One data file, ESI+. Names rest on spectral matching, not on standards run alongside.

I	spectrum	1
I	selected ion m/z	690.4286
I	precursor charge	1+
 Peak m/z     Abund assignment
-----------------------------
  89.0615        32
 125.0935        24
 131.0674        19
 133.0849       149 C6H13O3+
 163.0360        20
 177.1098        67
 178.1191        22
 197.1196        40
 215.1268      1000 C11H19O4+
 216.1291       113
 222.0763        26
 241.1412        34
 245.0911        21
 259.1533       166 C13H23O5+
 260.1536        31
 285.1686        35
 301.1733        20
 303.1791       125 C15H27O6+
 314.1807        20
 329.1907        21
 347.2057        91 C17H31O7+
 358.9529        21
 373.2201        27
 386.1364        19
 391.2312        20
 397.2350        19
 415.1884        19
 435.2474        19
 507.2714        24
 518.2581        19
 655.3954        59
 673.3908        68
 674.3915        19
 675.4126        26
 688.2766        24
 690.4258       658 precursor
Annotation: C31H64NO15+; most likely C31H60O15 as [M+NH4]+. No structure assigned. Estimated probability 0.91. Retention time: 236 s.
Structure candidates for C31H60O15 [M+NH4]+, most likely first: O=C(O)CCCCCCCC(=O)OCCOCCOCCOCCOCCOCCOCCOCCOCCOCCOCCO (in silico), p=0.19; not listed, p=0.81

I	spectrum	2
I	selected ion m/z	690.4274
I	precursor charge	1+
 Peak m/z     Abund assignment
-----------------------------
  89.0592       116 C4H9O2+
 133.0846        87
 134.0851        27
 135.0822        15
 141.0889        15
 169.0853        18
 171.1029        15
 178.1125        20
 180.0987        40
 189.1127        17
 197.1160        44 C11H17O3+
 215.1270       648 C11H19O4+
 216.1304        71
 217.1341        14
 221.1365        21
 222.0775        18
 241.1427        18
 259.1535       121 C13H23O5+
 260.1632        20
 285.1724        27
 303.1810       137 C15H27O6+
 304.1796        15
 305.1917        28
 347.2054        51 C17H31O7+
 391.2310        55
 435.2619        24
 507.2677        15
 573.3660        19
 643.3303        17
 655.3917        65 C31H59O14+ loss of H2O + NH3
 656.3801        17
 656.4191        18
 673.3932        86
 674.4057        52
 688.2822        16
 690.4255      1000 precursor
Annotation: C31H64NO15+; most likely C31H60O15 as [M+NH4]+. No structure assigned. Estimated probability 0.92. Retention time: 237 s.
Structure candidates for C31H60O15 [M+NH4]+, most likely first: O=C(O)CCCCCCCC(=O)OCCOCCOCCOCCOCCOCCOCCOCCOCCOCCOCCO (in silico), p=0.19; not listed, p=0.81

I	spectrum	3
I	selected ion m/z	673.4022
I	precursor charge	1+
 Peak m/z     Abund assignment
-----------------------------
  89.0612        64
  90.0646        43
  97.0993        57
 107.0513        31
 115.0601        30
 125.0966        60 C8H13O+
 133.0851       123 C6H13O3+
 135.0869        31
 171.1107        31
 177.1147        90
 180.0998        46
 197.1198        32
 215.1271      1000 C11H19O4+
 216.1305       118
 218.1043        31
 259.1117        33
 259.1549       162 C13H23O5+
 285.9329        30
 303.1776       140
 304.1881        51
 316.0941        39
 347.2107        51
 387.2321        59
 393.2514        30
 419.1958        30
 435.2706        30
 466.7164        36
 486.1859        30
 523.3101        74 C25H47O11+ loss of C6H14O4
 528.3023        34
 551.6567        47
 567.3415        92
 655.3895       277 C31H59O14+ loss of H2O
 656.3822        98
 671.1918        47
 673.3992       173 precursor
Annotation: C31H61O15+; most likely C31H60O15 as [M+H]+. No structure assigned. Estimated probability 0.93. Retention time: 237 s.
Structure candidates for C31H60O15 [M+H]+, most likely first: O=C(O)CCCCCCCC(=O)OCCOCCOCCOCCOCCOCCOCCOCCOCCOCCOCCO (in silico), p=0.22; not listed, p=0.78

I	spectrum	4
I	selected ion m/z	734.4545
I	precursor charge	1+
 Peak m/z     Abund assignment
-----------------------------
  89.0582        59
 125.0962        28 C8H13O+
 133.0859        98 C6H13O3+
 138.0988        24
 155.0996        26
 171.0660        18
 180.1030        32
 198.1280        20
 215.1286       627 C11H19O4+
 216.1305        43
 221.1380        29 C10H21O5+
 223.1622        19
 241.1367        20
 259.1539       159 C13H23O5+
 260.1580        30
 273.1118        18
 283.1901        19
 303.1764       112
 342.1376        21
 347.2102        53
 377.1484        19
 427.1901        25
 435.2575        24
 507.2926        21
 524.3204        26
 531.3138        19
 617.3937        24
 635.3884        30
 693.7800        25
 699.4203        51
 700.4222        21
 713.8839        19
 716.2668        29
 717.4253        70 C33H65O16+ loss of NH3
 718.4279        32
 734.4530      1000 precursor
Annotation: C33H68NO16+; most likely C33H64O16 as [M+NH4]+. No structure assigned. Estimated probability 0.90. Retention time: 238 s.
Structure candidates for C33H64O16 [M+NH4]+, most likely first: O=C(O)CCCCCCCC(=O)OCCOCCOCCOCCOCCOCCOCCOCCOCCOCCOCCOCCO (in silico), p=0.19; not listed, p=0.81

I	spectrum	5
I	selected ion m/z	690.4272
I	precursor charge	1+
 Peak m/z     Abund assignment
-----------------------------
  89.0589        74 C4H9O2+
  98.8683        27
 125.0964        24
 133.0855       134 C6H13O3+
 145.1062        25
 171.0978        32
 177.0594        24
 180.1045        33
 197.1151        68
 215.1275      1000 C11H19O4+
 216.0956        27
 216.1289       119
 235.1401        27
 241.1416        91 C13H21O4+
 242.1469        43
 252.1602        24
 259.1535       186 C13H23O5+
 303.1774        52
 304.1880        44
 347.2130        51
 391.2368        58
 479.2752        27
 507.2247        32
 507.2743        25
 567.3409        31
 582.2316        27
 653.3253        25
 655.3953        60
 671.3799        30
 673.4029       121 C31H61O15+ loss of NH3
 674.4042        39
 675.4206        31
 680.9171        28
 684.3347        31
 687.2961        29
 690.4291       614 precursor
Annotation: C31H64NO15+; most likely C31H60O15 as [M+NH4]+. No structure assigned. Estimated probability 0.91. Retention time: 238 s.
Structure candidates for C31H60O15 [M+NH4]+, most likely first: O=C(O)CCCCCCCC(=O)OCCOCCOCCOCCOCCOCCOCCOCCOCCOCCOCCO (in silico), p=0.19; not listed, p=0.81

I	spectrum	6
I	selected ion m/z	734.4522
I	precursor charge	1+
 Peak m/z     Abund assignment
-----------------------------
  89.0595       121 C4H9O2+
 126.0963        28
 133.0866        73 C6H13O3+
 149.1099        28
 177.1106        45
 180.1033        57
 186.9961        32
 197.1150        39
 215.1274      1000 C11H19O4+
 216.0981        28
 216.1292       144
 221.1398        60
 232.1302        21
 241.1362        28
 248.2678        22
 259.1523       214 C13H23O5+
 260.1558        28
 303.1779       215 C15H27O6+
 304.1847        30
 347.2075        36
 375.3182        20
 391.2414        33
 415.2423        29
 466.2680        22
 469.6510        22
 479.3001        32
 610.7370        20
 611.2159        33
 617.3986        27
 621.1078        21
 670.9504        22
 684.2796        21
 699.4103        38
 717.4345        67
 718.4382        28
 734.4564       717 precursor
Annotation: C33H68NO16+; most likely C33H64O16 as [M+NH4]+. No structure assigned. Estimated probability 0.91. Retention time: 240 s.
Structure candidates for C33H64O16 [M+NH4]+, most likely first: O=C(O)CCCCCCCC(=O)OCCOCCOCCOCCOCCOCCOCCOCCOCCOCCOCCOCCO (in silico), p=0.19; not listed, p=0.81

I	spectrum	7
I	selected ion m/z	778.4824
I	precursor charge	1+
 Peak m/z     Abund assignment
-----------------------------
  89.0606        99
 107.0852        32
 125.1000        58
 133.0867        82
 177.1114        74 C8H17O4+
 197.1149        74
 215.1269      1000 C11H19O4+
 216.1340       105
 221.1427        31
 239.1725        34
 241.1423        39
 259.1526        50 C13H23O5+
 265.1624        81 C12H25O6+
 285.1707        32
 294.1393        32
 303.1746       103 C22H23O+
 347.2099        46
 357.2119        30
 364.1353        29
 410.1948        31
 413.1562        40
 415.1436        33
 437.2425        30
 467.2017        30
 537.3083        32
 549.3336        46
 595.2889        36
 613.1365        34
 709.7808        31
 717.4268        35
 743.4507        91
 758.4087        32
 761.4426        76
 762.4456        36
 776.4710        46
 778.4792       783 precursor
Annotation: C35H72NO17+; most likely C35H68O17 as [M+NH4]+. No structure assigned. Estimated probability 0.93. Retention time: 240 s.
Structure candidates for C35H68O17 [M+NH4]+, most likely first: O=C(O)CCCCCCCC(=O)OCCOCCOCCOCCOCCOCCOCCOCCOCCOCCOCCOCCOCCO (in silico), p=0.20; not listed, p=0.80

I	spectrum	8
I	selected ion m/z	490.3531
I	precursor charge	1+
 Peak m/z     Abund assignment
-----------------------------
 123.1123        26
 126.0937        29
 133.0846        39
 147.0718        18
 161.1335        40
 165.1105        21
 173.1354        19
 178.1183        35
 180.0997        50
 194.1194        21
 221.7796        19
 235.1702        23 C15H23O2+
 255.2081        57
 256.2153        22
 273.2203       110 C19H29O+
 274.2274        55 C19H30O+•
 277.1534        24
 303.1402        17
 313.1490        16
 343.2580        19
 371.2531        22
 383.3051        40
 412.3187       101 C27H42NO2+ loss of C2H6O3
 413.3205        25
 430.3316       367 C27H44NO3+ loss of C2H4O2
 431.2972        18
 431.3354       100
 452.2819        16
 455.2907        24
 469.7267        19
 472.3432       102 C29H46NO4+ loss of H2O
 473.3498        31
 475.2927        17
 487.2728        22
 488.3304        25
 490.3522      1000 precursor
Annotation: The ion is C29H48NO5+. Estimated probability 0.93. Retention time: 251 s.

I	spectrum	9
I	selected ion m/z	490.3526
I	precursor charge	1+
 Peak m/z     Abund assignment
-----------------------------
  89.0610        26
 119.0682        18
 120.0926        23
 121.0648        30  C8H9O+
 159.1168        27 C12H15+
 161.1312       100 C12H17+
 173.1220        20
 180.0986        24
 199.1104        23 C14H15O+
 255.2121        44
 267.1747        19 C19H23O+
 273.2167        89
 274.2255        25
 295.1869        19
 299.1115        19
 304.1907        21 C18H26NO3+ loss of C11H22O2
 308.0935        19
 311.2530        20
 362.1810        20
 371.2522        32
 383.3002       107
 384.3075        19
 392.1749        19
 412.3187       113 C27H42NO2+ loss of C2H6O3
 413.3266        23 C24H45O5+ loss of C5H3N
 430.3316       469 C27H44NO3+ loss of C2H4O2
 431.3362       168
 432.3441        26 C27H46NO3+ loss of C2H2O2
 472.2640        18
 472.3432       102 C29H46NO4+ loss of H2O
 473.3456        50
 487.2618        24
 488.2476        31
 488.2845        21
 488.3060        22
 490.3524      1000 precursor
Annotation: The ion is C29H48NO5+. Class: Steroids and steroid derivatives. Estimated probability 1.00. Retention time: 253 s.

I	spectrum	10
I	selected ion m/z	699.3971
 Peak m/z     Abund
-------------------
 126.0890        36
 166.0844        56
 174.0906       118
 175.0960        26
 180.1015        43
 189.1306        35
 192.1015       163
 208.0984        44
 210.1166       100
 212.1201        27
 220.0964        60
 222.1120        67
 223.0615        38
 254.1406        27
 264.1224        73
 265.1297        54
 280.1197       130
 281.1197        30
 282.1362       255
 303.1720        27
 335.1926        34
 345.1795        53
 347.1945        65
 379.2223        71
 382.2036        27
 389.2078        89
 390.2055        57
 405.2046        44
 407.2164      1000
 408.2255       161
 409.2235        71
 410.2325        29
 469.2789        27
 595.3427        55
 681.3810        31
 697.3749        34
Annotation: No confident match or formula. Retention time: 258 s.

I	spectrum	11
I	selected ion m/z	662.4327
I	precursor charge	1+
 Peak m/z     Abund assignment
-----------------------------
  83.0847        50  C6H11+
  89.0597       225 C4H9O2+
  99.0444        44 C5H7O2+
 125.0819        46
 133.0845       267
 143.1072       940 C8H15O2+
 144.1086       125
 165.0966        46
 177.1075        78
 203.0852        43 C16H11+
 228.1619        41
 265.1653        63 C12H25O6+
 270.1422        43
 278.1172        42 C18H16NO2+
 303.1728        48 C22H23O+
 342.1644        46
 363.1535        63
 367.1511        64
 369.1381        41
 372.1888        42
 403.1407        55
 417.1319        42
 450.1800        47 C15H32NO14+
 505.1766        47
 526.7767        50
 551.3096        55
 555.2170        44
 581.2706        47
 585.0908        50
 608.1289        43
 616.0546        59
 645.3983       193
 646.4116       122
 659.2838        68
 660.8705        58
 662.4310      1000 precursor
Annotation: The ion is C30H64NO14+. Estimated probability 0.90. Retention time: 264 s.

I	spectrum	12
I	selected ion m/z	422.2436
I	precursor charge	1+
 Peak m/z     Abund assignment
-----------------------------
  95.0862        34
 107.0870        40
 125.0924        31
 129.9772        36
 130.0653      1000  C9H8N+
 131.0674        82
 132.0735        65
 138.0895        32
 150.0894        34
 153.1268        31
 168.1026       162 C9H14NO2+
 169.1006        47 C13H13+
 180.1011       283 C10H14NO2+
 203.1266        41
 233.1669        38
 235.1483        40
 275.1409        48
 276.1699        35
 293.1860       688 C16H25N2O3+ loss of C9H7N
 294.1855       235 C20H24NO+ loss of C5H8N2O2
 295.1507        52
 303.1657        33
 305.1846       102 C17H25N2O3+ loss of C8H7N
 318.1793        34
 329.1718        50
 331.2152        34
 371.2708        33
 385.0238        32
 385.2990        41
 386.3076        56
 390.6622        50
 399.7433        53
 403.2598        42
 403.3311        38
 420.2387        50
 422.2386        58 precursor
Annotation: C25H32N3O3+; most likely C25H31N3O3 as [M+H]+. No structure assigned. Estimated probability 0.90. Retention time: 272 s.

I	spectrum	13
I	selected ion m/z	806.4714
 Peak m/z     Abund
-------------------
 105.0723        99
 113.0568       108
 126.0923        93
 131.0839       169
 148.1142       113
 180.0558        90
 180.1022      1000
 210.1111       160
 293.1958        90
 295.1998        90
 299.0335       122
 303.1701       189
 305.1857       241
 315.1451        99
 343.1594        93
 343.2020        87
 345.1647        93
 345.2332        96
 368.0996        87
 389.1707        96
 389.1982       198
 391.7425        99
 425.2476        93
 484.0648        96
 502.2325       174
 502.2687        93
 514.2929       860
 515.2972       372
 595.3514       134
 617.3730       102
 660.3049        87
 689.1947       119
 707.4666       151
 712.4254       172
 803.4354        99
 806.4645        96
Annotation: Unknown. Retention time: 280 s.

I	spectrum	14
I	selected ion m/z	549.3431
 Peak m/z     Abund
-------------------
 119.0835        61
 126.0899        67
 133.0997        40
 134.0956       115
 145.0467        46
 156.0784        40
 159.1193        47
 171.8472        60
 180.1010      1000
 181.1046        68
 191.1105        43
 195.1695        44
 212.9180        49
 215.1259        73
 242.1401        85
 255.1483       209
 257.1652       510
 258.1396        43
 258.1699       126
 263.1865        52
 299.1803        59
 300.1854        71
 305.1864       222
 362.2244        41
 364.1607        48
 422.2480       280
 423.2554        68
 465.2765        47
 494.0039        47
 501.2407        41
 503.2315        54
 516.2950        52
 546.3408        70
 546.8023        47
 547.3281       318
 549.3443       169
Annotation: No confident match or formula. Retention time: 284 s.

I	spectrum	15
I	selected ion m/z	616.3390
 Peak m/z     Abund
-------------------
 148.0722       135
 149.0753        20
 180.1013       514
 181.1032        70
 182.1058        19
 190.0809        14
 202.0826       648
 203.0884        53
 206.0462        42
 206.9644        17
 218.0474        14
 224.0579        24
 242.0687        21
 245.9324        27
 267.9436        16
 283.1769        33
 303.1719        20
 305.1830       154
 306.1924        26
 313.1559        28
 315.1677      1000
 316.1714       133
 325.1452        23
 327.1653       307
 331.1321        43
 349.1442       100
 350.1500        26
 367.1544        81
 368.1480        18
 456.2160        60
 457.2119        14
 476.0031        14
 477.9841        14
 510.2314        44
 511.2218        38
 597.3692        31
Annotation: No annotation. Retention time: 289 s.

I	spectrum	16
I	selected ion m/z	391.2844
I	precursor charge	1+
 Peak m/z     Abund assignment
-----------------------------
 119.0857        37  C9H11+
 121.1021        48
 135.1151        49
 145.1006        56 C11H13+
 147.1178        63
 149.1308        67
 157.1002        30 C12H13+
 159.1153        44
 161.1318        88 C12H17+
 163.1503        39
 173.1333        35
 175.1478        33 C13H19+
 185.1319        47 C14H17+
 199.1465        70 C15H19+ loss of C9H20O4
 201.1627        89 C15H21+ loss of C9H18O4
 213.1642        38 C16H21+ loss of C8H18O4
 215.1768        95
 216.1823        38
 225.1609        39
 227.1771        33
 247.1687        29 C16H23O2+ loss of C8H16O2
 259.1681        29 C17H23O2+ loss of C7H16O2
 309.2571       148 C23H33+ loss of CH6O4
 310.2602        37
 319.2398        46 C24H31+ loss of H8O4
 327.2678       311 C23H35O+ loss of CH2O2 + H2O
 328.2722        98
 337.2527       188 C24H33O+ loss of 3 H2O
 338.2569        31
 355.2610       705 C24H35O2+ loss of 2 H2O
 356.2649       153
 373.2717      1000 C24H37O3+ loss of H2O
 374.2760       229
 375.2805        31
 389.2383       164
 391.2852       315 precursor
Annotation: [M+H]+ of C24H38O4. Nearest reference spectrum 12-Ketolithocholic acid, CC(CCC(=O)O)C1CCC2C3CCC4CC(O)CCC4(C)C3CC(=O)C12C; the fit is partial, so an isomer is as likely. (Lipids and lipid-like molecules / Steroids and steroid derivatives). Retention time: 291 s.

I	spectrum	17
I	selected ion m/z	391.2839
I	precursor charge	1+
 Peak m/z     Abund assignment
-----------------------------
 119.0858        47
 133.1004        39
 135.1165        27
 145.1015        36 C11H13+
 147.1163        50
 149.1330        31 C11H17+
 159.1163        38
 161.1302        40
 162.1367        28
 171.1146        24
 173.1328        24
 175.1484        24
 185.1325        23
 187.1485        25
 199.1471        53 C15H19+ loss of C9H20O4
 201.1627        61 C15H21+ loss of C9H18O4
 213.1651        33
 215.1782       152 C16H23+ loss of C8H16O4
 216.1817        38
 245.1517        22 C16H21O2+ loss of C8H18O2
 247.1691        33 C16H23O2+ loss of C8H16O2
 259.1691        31 C17H23O2+ loss of C7H16O2
 309.2567       214 C23H33+ loss of CH6O4
 310.2578        33
 319.2427        49 C24H31+ loss of H8O4
 327.2679       407 C23H35O+ loss of CH2O2 + H2O
 328.2704        87
 337.2522       124 C24H33O+ loss of 3 H2O
 338.2548        31
 355.2622       690 C24H35O2+ loss of 2 H2O
 356.2655       180
 373.2737      1000 C24H37O3+ loss of H2O
 374.2769       232
 375.2830        38
 389.2438        98
 391.2856       269 precursor
Annotation: [M+H]+ of C24H38O4. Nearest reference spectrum 12-Ketolithocholic acid, CC(CCC(=O)O)C1CCC2C3CCC4CC(O)CCC4(C)C3CC(=O)C12C; the fit is partial, so an isomer is as likely. Alternative with the same formula: 3a,7k-chenodeoxy-cholic-acid (CC(CCC(=O)O)C1CCC2C3C(=O)CC4CC(O)CCC4(C)C3CCC12C). Belongs to Lipids and lipid-like molecules > Steroids and steroid derivatives. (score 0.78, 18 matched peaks). Retention time: 292 s.

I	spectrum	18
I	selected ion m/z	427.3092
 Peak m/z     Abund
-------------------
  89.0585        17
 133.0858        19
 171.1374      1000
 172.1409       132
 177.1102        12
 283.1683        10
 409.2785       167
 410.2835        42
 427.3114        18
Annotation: Not annotated. Retention time: 293 s.

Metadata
Organism: Homo sapiens
Acquired on: maXis impact HD
Study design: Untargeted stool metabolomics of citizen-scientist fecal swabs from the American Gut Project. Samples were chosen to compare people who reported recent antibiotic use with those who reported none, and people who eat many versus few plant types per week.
Material: stool (fecal swab)
Method: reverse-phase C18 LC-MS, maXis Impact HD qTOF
Extract: 90% ethanol-water
Data set: American Gut Phase 1 - Metabolomics
Repository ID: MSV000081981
